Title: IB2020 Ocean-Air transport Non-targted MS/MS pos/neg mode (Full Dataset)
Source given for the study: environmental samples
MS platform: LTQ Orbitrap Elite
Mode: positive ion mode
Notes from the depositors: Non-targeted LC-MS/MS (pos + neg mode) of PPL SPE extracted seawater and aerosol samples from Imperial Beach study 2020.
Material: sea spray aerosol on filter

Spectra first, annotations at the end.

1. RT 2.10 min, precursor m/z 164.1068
tall (above 50% of base peak)	146.0960 [C10H12N+ (H2O lost)],164.1064 [precursor]
medium (15-50%)	146.0597
short (below 15%)	105.0693,131.0725,133.0644 [C9H9O+ (CH5N lost)],136.0753
2. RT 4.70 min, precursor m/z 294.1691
tall (above 50% of base peak)	262.1433 [C15H20NO3+ (CH4O lost)]
medium (15-50%)	263.1466,294.1696 [precursor]
short (below 15%)	235.1317
3. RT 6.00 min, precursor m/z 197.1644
tall (above 50% of base peak)	197.1644 [precursor]
short (below 15%)	137.1321 [C10H17+ (CH4N2O lost)],179.1061,180.1379 [C11H18NO+ (NH3 lost)]
4. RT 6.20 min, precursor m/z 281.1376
tall (above 50% of base peak)	209.0805 [C11H13O4+ (C4H8O lost)],281.1378 [precursor]
medium (15-50%)	249.1117 [C14H17O4+ (CH4O lost)]
short (below 15%)	109.0646 [C7H9O+ (C8H12O4 lost)],179.0701,189.0903,203.1061,207.1012 [C12H15O3+ (C3H6O2 lost)],211.0964,217.1584,221.1164 [C13H17O3+ (C2H4O2 lost)],231.1002,235.1318,235.1682,245.1533,253.0854,263.1271,263.1634
5. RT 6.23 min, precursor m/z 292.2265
tall (above 50% of base peak)	292.2262 [precursor]
short (below 15%)	233.0804,274.1424,274.1815,274.2149 [C18H28NO+ (H2O lost)],274.2514

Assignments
1 (164.1068): C10H14NO+; most likely C10H13NO as [M+H]+. No structure assigned.
Chance of each structure for C10H13NO [M+H]+: Methcathinone, CNC(C)C(=O)c1ccccc1: 34%; none of these: 66%
2 (294.1691): Ion formula C16H24NO4+; adduct and structure open.
3 (197.1644): Ion formula C11H21N2O+; adduct and structure open.
4 (281.1376): Ion formula C15H21O5+; adduct and structure open.
5 (292.2265): Ion formula C18H30NO2+; adduct and structure open.
Chance of each structure: CC12CCC3C(CCC4C(=O)NCCC43C)C1CCC2O as [M+H]+: 7%; CC12CCC3C(CCC4NC(=O)CCC43C)C1CCC2O as [M+H]+: 4%; CC12CCC3C(CCC45CC34CCC5=O)C1CCC2O as [M+NH4]+: 3%; none of these: 86%
